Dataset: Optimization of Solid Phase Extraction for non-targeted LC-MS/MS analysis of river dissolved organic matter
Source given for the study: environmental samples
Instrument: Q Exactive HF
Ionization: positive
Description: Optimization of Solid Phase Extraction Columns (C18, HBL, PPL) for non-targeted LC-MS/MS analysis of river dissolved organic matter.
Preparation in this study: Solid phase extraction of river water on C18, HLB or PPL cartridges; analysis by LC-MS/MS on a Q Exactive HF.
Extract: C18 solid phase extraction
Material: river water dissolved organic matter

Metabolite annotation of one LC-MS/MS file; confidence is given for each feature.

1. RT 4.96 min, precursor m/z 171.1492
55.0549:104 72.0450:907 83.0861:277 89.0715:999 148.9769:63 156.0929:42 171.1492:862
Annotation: Ion C9H19N2O+, likely [M+H]+ of C9H18N2O; structure open. Estimated probability 0.90.
Candidates for C9H18N2O [M+H]+, with the chance of each: 3-Cyclohexyl-1,1-dimethylurea, CN(C)C(=O)NC1CCCCC1, p=0.24; other, p=0.76

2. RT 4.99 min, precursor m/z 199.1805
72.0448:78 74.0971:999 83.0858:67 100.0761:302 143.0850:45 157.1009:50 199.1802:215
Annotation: Peaks explained: 100.0761 C5H10NO+, 83.0858 C6H11+, 74.0971 C4H12N+, 72.0448 C3H6NO+. Ion C11H23N2O+, likely [M+H]+ of C11H22N2O; structure open. Estimated probability 0.95.
Candidates for C11H22N2O [M+H]+, with the chance of each: 3-cyclohexyl-1,1-diethylurea, CCN(CC)C(=O)NC1CCCCC1, p=0.20; other, p=0.80

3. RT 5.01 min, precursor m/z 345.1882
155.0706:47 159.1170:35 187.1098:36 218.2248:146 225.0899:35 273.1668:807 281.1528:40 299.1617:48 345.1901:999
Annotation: Ion C15H30NaO7+, likely [M+Na]+ of C15H30O7; structure open. Another ion of the same compound would help confirm this. Estimated probability 0.91.

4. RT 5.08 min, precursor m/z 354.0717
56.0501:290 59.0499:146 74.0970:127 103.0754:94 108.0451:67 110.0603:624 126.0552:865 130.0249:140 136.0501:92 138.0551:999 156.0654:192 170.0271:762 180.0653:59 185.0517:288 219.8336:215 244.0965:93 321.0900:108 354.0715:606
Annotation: Main product ions: 170.0271 C7H8NO2S+, 138.0551 C7H8NO2+, 126.0552 C6H8NO2+. Tentative: 4'-O-Demethyl pantoprazole sulfide (C15H13F2N3O3S, [M+H]+), COc1c(CSc2nc3ccc(OC(F)F)cc3[nH]2)[nH]ccc1=O, or a close isomer.

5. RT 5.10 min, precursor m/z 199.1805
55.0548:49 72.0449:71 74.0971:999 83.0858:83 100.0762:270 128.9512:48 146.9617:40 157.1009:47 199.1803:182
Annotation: Ion C11H23N2O+, likely [M+H]+ of C11H22N2O; structure open. Estimated probability 0.94.
Candidates for C11H22N2O [M+H]+, with the chance of each: 3-cyclohexyl-1,1-diethylurea, CCN(CC)C(=O)NC1CCCCC1, p=0.20; other, p=0.80

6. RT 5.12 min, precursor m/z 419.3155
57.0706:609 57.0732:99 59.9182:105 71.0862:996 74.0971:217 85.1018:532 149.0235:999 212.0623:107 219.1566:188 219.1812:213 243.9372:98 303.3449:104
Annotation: No confident match or formula.

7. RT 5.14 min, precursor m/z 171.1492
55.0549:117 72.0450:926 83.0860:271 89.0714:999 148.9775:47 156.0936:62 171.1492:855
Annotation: Ion C9H19N2O+, likely [M+H]+ of C9H18N2O; structure open. Estimated probability 0.90.
Candidates for C9H18N2O [M+H]+, with the chance of each: 3-Cyclohexyl-1,1-dimethylurea, CN(C)C(=O)NC1CCCCC1, p=0.24; other, p=0.76

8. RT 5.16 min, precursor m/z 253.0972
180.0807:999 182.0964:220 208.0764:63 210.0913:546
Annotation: [M+H]+, C15H12N2O2, NC(=O)N1c2ccccc2C2OC2c2ccccc21, Carbamazepine-10,11-epoxide [level 2] Could also be 2-Hydroxycarbamazepine (NC(=O)N1c2ccccc2C=Cc2cc(O)ccc21).

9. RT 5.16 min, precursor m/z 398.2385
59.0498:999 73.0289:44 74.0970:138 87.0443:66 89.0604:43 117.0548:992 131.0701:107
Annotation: Ion C17H36NO9+, likely [M+NH4]+ of C17H32O9; structure open. Estimated probability 0.92.

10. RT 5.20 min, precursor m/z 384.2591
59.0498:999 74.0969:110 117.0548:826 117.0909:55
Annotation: Ion C17H38NO8+, likely [M+NH4]+ of C17H34O8; structure open. Estimated probability 0.96.

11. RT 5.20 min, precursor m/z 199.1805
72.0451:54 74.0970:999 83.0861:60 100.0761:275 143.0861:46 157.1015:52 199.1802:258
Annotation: Assigned ions: 100.0761 C5H10NO+, 83.0861 C6H11+, 74.0970 C4H12N+. Ion C11H23N2O+, likely [M+H]+ of C11H22N2O; structure open. Estimated probability 0.94.
Candidates for C11H22N2O [M+H]+, with the chance of each: 3-cyclohexyl-1,1-diethylurea, CCN(CC)C(=O)NC1CCCCC1, p=0.20; other, p=0.80

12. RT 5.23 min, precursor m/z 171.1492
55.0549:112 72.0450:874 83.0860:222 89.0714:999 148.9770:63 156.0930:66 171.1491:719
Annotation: Ion C9H19N2O+, likely [M+H]+ of C9H18N2O; structure open. Estimated probability 0.90.
Candidates for C9H18N2O [M+H]+, with the chance of each: 3-Cyclohexyl-1,1-dimethylurea, CN(C)C(=O)NC1CCCCC1, p=0.24; other, p=0.76

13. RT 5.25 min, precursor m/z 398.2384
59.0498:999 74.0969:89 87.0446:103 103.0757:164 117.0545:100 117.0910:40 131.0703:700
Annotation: Fragment formulas: 131.0703 C6H11O3+, 117.0910 C6H13O2+, 117.0545 C5H9O3+, 103.0757 C5H11O2+, 87.0446 C4H7O2+, 59.0498 C3H7O+. Ion C17H36NO9+, likely [M+NH4]+ of C17H32O9; structure open. Estimated probability 0.95.

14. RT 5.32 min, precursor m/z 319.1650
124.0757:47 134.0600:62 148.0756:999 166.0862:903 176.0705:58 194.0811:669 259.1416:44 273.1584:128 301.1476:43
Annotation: Fragments: 194.0811 C10H12NO3+, 166.0862 C9H12NO2+, 148.0756 C9H10NO+, 134.0600 C8H8NO+. Ion C17H23N2O4+, likely [M+H]+ of C17H22N2O4; structure open. Estimated probability 0.85.

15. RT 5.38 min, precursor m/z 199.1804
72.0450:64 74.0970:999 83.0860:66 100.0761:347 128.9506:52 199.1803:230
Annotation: Ion C11H23N2O+, likely [M+H]+ of C11H22N2O; structure open. Likely class: Organic carbonic acids and derivatives. Estimated probability 0.94.
Candidates for C11H22N2O [M+H]+, with the chance of each: 3-cyclohexyl-1,1-diethylurea, CCN(CC)C(=O)NC1CCCCC1, p=0.20; other, p=0.80

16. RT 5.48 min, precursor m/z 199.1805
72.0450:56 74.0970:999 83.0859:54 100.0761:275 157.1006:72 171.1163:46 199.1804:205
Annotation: Ion C11H23N2O+, likely [M+H]+ of C11H22N2O; structure open. Estimated probability 0.94.
Candidates for C11H22N2O [M+H]+, with the chance of each: 3-cyclohexyl-1,1-diethylurea, CCN(CC)C(=O)NC1CCCCC1, p=0.20; other, p=0.80

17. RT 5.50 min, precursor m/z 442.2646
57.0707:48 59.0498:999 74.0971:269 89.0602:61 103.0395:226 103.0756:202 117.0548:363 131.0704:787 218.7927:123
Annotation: Composition C19H40NO10+; not identified further. Estimated probability 0.95.

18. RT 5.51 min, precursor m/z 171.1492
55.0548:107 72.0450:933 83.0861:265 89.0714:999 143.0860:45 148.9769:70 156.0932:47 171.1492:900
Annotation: Fragment formulas: 89.0714 C3H9N2O+, 72.0450 C3H6NO+. Ion C9H19N2O+, likely [M+H]+ of C9H18N2O; structure open. Estimated probability 0.90.
Candidates for C9H18N2O [M+H]+, with the chance of each: 3-Cyclohexyl-1,1-dimethylurea, CN(C)C(=O)NC1CCCCC1, p=0.24; other, p=0.76

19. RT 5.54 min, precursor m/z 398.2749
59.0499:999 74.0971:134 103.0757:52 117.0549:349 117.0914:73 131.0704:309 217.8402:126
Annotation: Ion C18H40NO8+, likely [M+NH4]+ of C18H36O8; structure open. Estimated probability 0.97.
Candidates for C18H36O8 [M+NH4]+, with the chance of each: CC(O)COC(C)COC(C)COC(C)C(=O)OC(C)COC(C)CO, p=0.06; COCCOCCOCCOCCOCCOCCC(=O)OC(C)(C)C, p=0.04; other, p=0.90

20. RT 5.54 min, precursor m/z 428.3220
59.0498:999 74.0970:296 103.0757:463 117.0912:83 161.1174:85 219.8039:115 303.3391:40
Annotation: Main product ions: 161.1174 C8H17O3+, 117.0912 C6H13O2+, 103.0757 C5H11O2+, 59.0498 C3H7O+. Composition C20H46NO8+; not identified further. Estimated probability 0.98.

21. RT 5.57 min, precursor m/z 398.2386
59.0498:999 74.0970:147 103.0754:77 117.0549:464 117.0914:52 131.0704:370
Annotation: Ion C17H36NO9+, likely [M+NH4]+ of C17H32O9; structure open. Estimated probability 0.92.

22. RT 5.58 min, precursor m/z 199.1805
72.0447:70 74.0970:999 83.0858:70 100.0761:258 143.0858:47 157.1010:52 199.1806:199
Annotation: Ion C11H23N2O+, likely [M+H]+ of C11H22N2O; structure open. Estimated probability 0.94.
Candidates for C11H22N2O [M+H]+, with the chance of each: 3-cyclohexyl-1,1-diethylurea, CCN(CC)C(=O)NC1CCCCC1, p=0.20; other, p=0.80

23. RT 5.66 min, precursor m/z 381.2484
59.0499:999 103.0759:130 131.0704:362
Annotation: Ion C18H37O8+, likely [M+H]+ of C18H36O8; structure open. Estimated probability 0.96.
Candidates for C18H36O8 [M+H]+, with the chance of each: CC(O)COC(C)COC(C)COC(C)COC(C)COC(C)C(=O)O (in silico), p=0.18; CC(O)COC(C)COC(C)COC(C)C(=O)OC(C)COC(C)CO, p=0.05; CC(O)COC(C)COC(C)COC(C)COC(C)COCCC(=O)O, p=0.03; other, p=0.74

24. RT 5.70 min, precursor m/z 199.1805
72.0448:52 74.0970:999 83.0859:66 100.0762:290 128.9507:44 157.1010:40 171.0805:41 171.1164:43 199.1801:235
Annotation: Main product ions: 100.0762 C5H10NO+, 83.0859 C6H11+, 74.0970 C4H12N+, 72.0448 C3H6NO+. Ion C11H23N2O+, likely [M+H]+ of C11H22N2O; structure open. Estimated probability 0.95.
Candidates for C11H22N2O [M+H]+, with the chance of each: 3-cyclohexyl-1,1-diethylurea, CCN(CC)C(=O)NC1CCCCC1, p=0.20; other, p=0.80

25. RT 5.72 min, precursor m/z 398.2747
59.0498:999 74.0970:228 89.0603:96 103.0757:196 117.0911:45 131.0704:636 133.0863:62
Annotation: Peaks explained: 131.0704 C6H11O3+, 103.0757 C5H11O2+, 89.0603 C4H9O2+, 59.0498 C3H7O+. Composition C18H40NO8+; not identified further. Estimated probability 1.00.

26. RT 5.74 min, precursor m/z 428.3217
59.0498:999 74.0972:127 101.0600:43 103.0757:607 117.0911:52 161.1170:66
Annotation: Ion C20H46NO8+, likely [M+NH4]+ of C20H42O8; structure open. Likely class: Organooxygen compounds. Estimated probability 0.97.
Candidates for C20H42O8 [M+NH4]+, with the chance of each: CC(O)COC(C)COC(C)COC(C)COC(C)COC(C)COCCO (in silico), p=0.13; CC(CO)OCC(C)OCC(C)OCC(C)OCC(C)OCC(C)OCCO (in silico), p=0.04; other, p=0.83

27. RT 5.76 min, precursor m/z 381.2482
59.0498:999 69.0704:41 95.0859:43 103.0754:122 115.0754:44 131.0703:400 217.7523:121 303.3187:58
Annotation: Ion C18H37O8+, likely [M+H]+ of C18H36O8; structure open. Estimated probability 0.93.
Candidates for C18H36O8 [M+H]+, with the chance of each: CC(O)COC(C)COC(C)COC(C)COC(C)COC(C)C(=O)O (in silico), p=0.18; CC(O)COC(C)COC(C)COC(C)C(=O)OC(C)COC(C)CO, p=0.05; CC(O)COC(C)COC(C)COC(C)COC(C)COCCC(=O)O, p=0.03; other, p=0.74

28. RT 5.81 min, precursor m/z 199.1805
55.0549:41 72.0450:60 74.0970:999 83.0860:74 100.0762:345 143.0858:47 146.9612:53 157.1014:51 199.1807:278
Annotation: Ion C11H23N2O+, likely [M+H]+ of C11H22N2O; structure open. Estimated probability 0.94.
Candidates for C11H22N2O [M+H]+, with the chance of each: 3-cyclohexyl-1,1-diethylurea, CCN(CC)C(=O)NC1CCCCC1, p=0.20; other, p=0.80

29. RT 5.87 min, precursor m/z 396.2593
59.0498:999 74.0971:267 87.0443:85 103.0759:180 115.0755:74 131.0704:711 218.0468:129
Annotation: Fragments: 131.0704 C6H11O3+, 115.0755 C6H11O2+, 103.0759 C5H11O2+, 87.0443 C4H7O2+, 59.0498 C3H7O+. Composition C18H38NO8+; not identified further. Estimated probability 0.97.
